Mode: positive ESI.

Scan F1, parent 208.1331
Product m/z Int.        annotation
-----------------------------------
84.9597     1
145.0884    1
146.0723    1
150.0673    1
151.0754    1
161.0835    2           C10H11NO+•
162.0910    1
164.0830    2
165.0909    17          C10H13O2+ (C2H5N lost)
176.1068    3           C11H14NO+ (CH4O lost)
177.0908    4           C11H13O2+ (CH5N lost)
177.1147    3
179.1065    13          C11H15O2+ (CH3N lost)
191.1063    1           C12H15O2+ (NH3 lost)
193.1095    2           C11H15NO2+•
208.1330    100         C12H18NO2+ precursor
-> Composition C12H18NO2+; not identified further. Class: Tetrahydroisoquinolines. Eluted at 96 s.

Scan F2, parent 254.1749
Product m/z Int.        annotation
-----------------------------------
81.0698     1
91.0539     1
94.0650     1
95.0854     1
96.0808     3           C6H10N+
100.1123    2           C6H14N+
105.0696    2           C8H9+
109.0648    1
114.0913    6           C6H12NO+
122.0960    1
131.0855    1
133.1011    1
140.1066    1
150.0915    1
152.1068    2           C9H14NO+
154.0862    1
164.1068    1
176.1427    1
190.1224    2           C12H16NO+ (C2H8O2 lost)
190.1586    1
194.1532    2           C12H20NO+ (C2H4O2 lost)
200.1430    1
208.1693    2           C13H22NO+ (CH2O2 lost)
210.1853    1
218.1538    31          C14H20NO+ (2 H2O lost)
222.1232    2
236.1643    38          C14H22NO2+ (H2O lost)
254.1747    100         C14H24NO3+ precursor
-> C14H24NO3+; most likely C14H23NO3 as [M+H]+. No structure assigned. Eluted at 114 s.

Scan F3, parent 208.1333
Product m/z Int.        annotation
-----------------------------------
84.9597     7
87.0442     1           C4H7O2+
102.9701    1
115.0753    1           C6H11O2+ (C6H7N lost)
125.9862    1
143.9967    3
145.0886    1
146.0723    1
149.0595    2           C9H9O2+ (C3H9N lost)
150.0674    1
151.0748    1
161.0833    2           C10H11NO+•
164.0828    1
165.0909    16          C10H13O2+ (C2H5N lost)
176.1068    3           C11H14NO+ (CH4O lost)
177.0907    4           C11H13O2+ (CH5N lost)
177.1146    4
179.1065    11          C11H15O2+ (CH3N lost)
184.9689    1
191.1064    1           C12H15O2+ (NH3 lost)
193.1095    2           C11H15NO2+•
208.1331    100         C12H18NO2+ precursor
-> Composition C12H18NO2+; not identified further. Class: Tetrahydroisoquinolines. Eluted at 117 s.

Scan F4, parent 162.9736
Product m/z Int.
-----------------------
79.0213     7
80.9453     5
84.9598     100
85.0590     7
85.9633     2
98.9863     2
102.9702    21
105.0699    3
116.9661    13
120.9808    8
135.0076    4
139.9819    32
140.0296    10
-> No confident match or formula. Eluted at 92 s.

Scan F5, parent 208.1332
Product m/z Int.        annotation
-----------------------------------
84.9597     1
145.0884    1
146.0725    1
150.0673    1
151.0750    1
161.0834    2           C10H11NO+•
162.0910    1
164.0831    2
165.0909    17          C10H13O2+ (C2H5N lost)
176.1069    4           C11H14NO+ (CH4O lost)
177.0907    4           C11H13O2+ (CH5N lost)
177.1146    4
179.1064    12          C11H15O2+ (CH3N lost)
191.1063    1           C12H15O2+ (NH3 lost)
193.1095    3           C11H15NO2+•
208.1330    100         C12H18NO2+ precursor
-> Composition C12H18NO2+; not identified further. Class: Tetrahydroisoquinolines. Eluted at 101 s.

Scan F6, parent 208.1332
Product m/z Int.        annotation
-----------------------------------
84.9597     3
102.9701    1
115.0752    1           C6H11O2+ (C6H7N lost)
143.9967    1
145.0884    1
149.0596    1           C9H9O2+ (C3H9N lost)
150.0672    1
151.0749    1
161.0834    2           C10H11NO+•
164.0830    1
165.0909    15          C10H13O2+ (C2H5N lost)
176.1068    3           C11H14NO+ (CH4O lost)
177.0909    4           C11H13O2+ (CH5N lost)
177.1147    3
179.1064    12          C11H15O2+ (CH3N lost)
191.1064    1           C12H15O2+ (NH3 lost)
193.1095    2           C11H15NO2+•
208.1330    100         C12H18NO2+ precursor
-> Composition C12H18NO2+; not identified further. Class: Tetrahydroisoquinolines. Eluted at 112 s.

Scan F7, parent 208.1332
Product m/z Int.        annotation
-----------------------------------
84.9597     1
145.0883    1
146.0722    1
150.0673    1
151.0752    1
161.0834    2           C10H11NO+•
164.0829    2
165.0909    16          C10H13O2+ (C2H5N lost)
176.1069    4           C11H14NO+ (CH4O lost)
177.0909    3           C11H13O2+ (CH5N lost)
177.1147    3
179.1064    12          C11H15O2+ (CH3N lost)
191.1063    1           C12H15O2+ (NH3 lost)
193.1095    2           C11H15NO2+•
208.1330    100         C12H18NO2+ precursor
-> Composition C12H18NO2+; not identified further. Class: Tetrahydroisoquinolines. Eluted at 107 s.

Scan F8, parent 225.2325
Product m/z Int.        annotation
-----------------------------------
84.0808     11          C5H10N+
86.0965     9           C5H12N+
138.1276    11          C9H16N+ (C5H13N lost)
140.1432    26          C9H18N+ (C5H11N lost)
154.1589    72          C10H20N+ (C4H9N lost)
155.1542    2
157.1699    8           C9H21N2+ (C5H8 lost)
205.0188    2
208.2058    14          C14H26N+ (NH3 lost)
225.2324    100         C14H29N2+ precursor
-> C14H29N2+; most likely C14H28N2 as [M+H]+. No structure assigned. Eluted at 101 s.

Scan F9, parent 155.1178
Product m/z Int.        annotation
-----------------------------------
86.0601     58          C4H8NO+ (C4H7N lost)
90.9477     6
109.0760    3
113.9636    36
128.1069    100         C7H14NO+ (HCN lost)
131.9742    14
155.1176    12          C8H15N2O+ precursor
-> C8H15N2O+; most likely C8H14N2O as [M+H]+. No structure assigned. Eluted at 112 s.
Chance of each structure for C8H14N2O [M+H]+: 14% 4-propan-2-ylmorpholine-3-carbonitrile, CC(C)N1CCOCC1C#N | 3% 2-methyl-2-morpholin-4-ylpropanenitrile, CC(C)(C#N)N1CCOCC1 | 83% something else

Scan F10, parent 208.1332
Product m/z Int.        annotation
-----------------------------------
84.9597     1
145.0883    1
146.0725    1
150.0673    1
151.0751    1
161.0834    2           C10H11NO+•
162.0913    1
164.0830    2           C10H12O2+•
165.0909    17          C10H13O2+ (C2H5N lost)
176.1068    4           C11H14NO+ (CH4O lost)
177.0908    4           C11H13O2+ (CH5N lost)
177.1147    4
179.1064    12          C11H15O2+ (CH3N lost)
191.1063    1           C12H15O2+ (NH3 lost)
193.1095    3           C11H15NO2+•
208.1330    100         C12H18NO2+ precursor
-> Composition C12H18NO2+; not identified further. Class: Tetrahydroisoquinolines. Eluted at 91 s.

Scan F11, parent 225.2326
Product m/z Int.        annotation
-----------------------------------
84.0808     13          C5H10N+
86.0964     10          C5H12N+
138.1276    13          C9H16N+ (C5H13N lost)
140.1432    26          C9H18N+ (C5H11N lost)
154.1588    71          C10H20N+ (C4H9N lost)
155.1539    2
157.1697    8           C9H21N2+ (C5H8 lost)
205.0189    3
208.2057    14          C14H26N+ (NH3 lost)
225.2323    100         C14H29N2+ precursor
-> C14H29N2+; most likely C14H28N2 as [M+H]+. No structure assigned. Eluted at 117 s.

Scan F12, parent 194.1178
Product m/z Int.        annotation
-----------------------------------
107.0491    3           C7H7O+ (C4H9NO lost)
126.1151    4
135.0439    50          C8H7O2+ (C3H9N lost)
137.0818    1
170.9731    1
194.1176    100         C11H16NO2+ precursor
-> Composition C11H16NO2+; not identified further. Eluted at 80 s.

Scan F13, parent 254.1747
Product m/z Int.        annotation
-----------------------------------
81.0698     2           C6H9+
84.0810     1
85.9670     1
90.9765     2
96.0806     4           C6H10N+
100.1118    3           C6H14N+
105.0696    2           C8H9+
107.0853    1
109.0646    2           C7H9O+
114.0911    6           C6H12NO+
119.0851    1
121.0635    1
128.1066    1
140.0699    1
140.1064    2           C8H14NO+
150.0916    2           C9H12NO+
152.1071    2           C9H14NO+
154.1192    1
164.1068    2           C10H14NO+ (C4H10O2 lost)
176.1433    1
190.1584    2           C13H20N+ (CH2O2 + H2O lost)
208.1067    1
208.1694    3           C13H22NO+ (CH2O2 lost)
210.1847    1
218.1537    32          C14H20NO+ (2 H2O lost)
222.1234    6
236.1642    37          C14H22NO2+ (H2O lost)
254.1746    100         C14H24NO3+ precursor
-> C14H24NO3+; most likely C14H23NO3 as [M+H]+. No structure assigned. Eluted at 108 s.

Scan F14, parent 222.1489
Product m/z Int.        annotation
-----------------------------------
80.0493     2
84.9598     16
90.9765     1
102.9702    2
119.0493    1
149.0961    2           C10H13O+ (C3H7NO lost)
152.9509    2
162.9736    8
163.0750    2           C10H11O2+ (C3H9N lost)
166.0724    1
176.1065    3           C11H14NO+ (C2H6O lost)
176.1430    2           C12H18N+ (CH2O2 lost)
179.1070    1
180.9840    20
198.9937    1
201.0609    1
204.1380    45          C13H18NO+ (H2O lost)
222.1487    100         C13H20NO2+ precursor
-> Composition C13H20NO2+; not identified further. Eluted at 90 s.

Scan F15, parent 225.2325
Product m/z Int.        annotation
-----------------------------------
84.0808     12          C5H10N+
86.0964     9           C5H12N+
138.1275    11          C9H16N+ (C5H13N lost)
140.1432    24          C9H18N+ (C5H11N lost)
154.1588    68          C10H20N+ (C4H9N lost)
155.1537    2
157.1698    8           C9H21N2+ (C5H8 lost)
205.0188    2
208.2057    13          C14H26N+ (NH3 lost)
225.2323    100         C14H29N2+ precursor
-> C14H29N2+; most likely C14H28N2 as [M+H]+. No structure assigned. Eluted at 106 s.

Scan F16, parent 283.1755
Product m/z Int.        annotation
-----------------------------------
89.0598     100         C4H9O2+ (*CCOCCO)
100.0662    2
107.0704    3
127.0755    3
133.0859    52          C6H13O3+ (*CCOCCOCCO)
177.1123    12          C8H17O4+ (*CCOCCOCCOCCO)
195.1227    2           C8H19O5+ (*OCCOCCOCCOCCO)
283.1786    12
-> Hexaethylene glycol, C12H26O7, [M+H]+, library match (level 2). SMILES OCCOCCOCCOCCOCCOCCO. Compound class: Organooxygen compounds. Eluted at 93 s.

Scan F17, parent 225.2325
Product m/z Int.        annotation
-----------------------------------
84.0808     10          C5H10N+
86.0964     9           C5H12N+
138.1276    10          C9H16N+ (C5H13N lost)
140.1432    22          C9H18N+ (C5H11N lost)
154.1589    70          C10H20N+ (C4H9N lost)
155.1540    2
157.1699    7           C9H21N2+ (C5H8 lost)
205.0190    2
208.2057    12          C14H26N+ (NH3 lost)
225.2324    100         C14H29N2+ precursor
-> C14H29N2+; most likely C14H28N2 as [M+H]+. No structure assigned. Eluted at 111 s.

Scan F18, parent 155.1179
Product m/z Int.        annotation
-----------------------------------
86.0601     63          C4H8NO+ (C4H7N lost)
90.9475     7
113.9636    39
128.1068    100         C7H14NO+ (HCN lost)
131.9740    16
155.1175    13          C8H15N2O+ precursor
-> C8H15N2O+; most likely C8H14N2O as [M+H]+. No structure assigned. Eluted at 107 s.
Chance of each structure for C8H14N2O [M+H]+: 14% 4-propan-2-ylmorpholine-3-carbonitrile, CC(C)N1CCOCC1C#N | 3% 2-methyl-2-morpholin-4-ylpropanenitrile, CC(C)(C#N)N1CCOCC1 | 83% something else

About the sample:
Organism: Tunicata
Mass spectrometer: 6545 Q-TOF LC/MS
Preparation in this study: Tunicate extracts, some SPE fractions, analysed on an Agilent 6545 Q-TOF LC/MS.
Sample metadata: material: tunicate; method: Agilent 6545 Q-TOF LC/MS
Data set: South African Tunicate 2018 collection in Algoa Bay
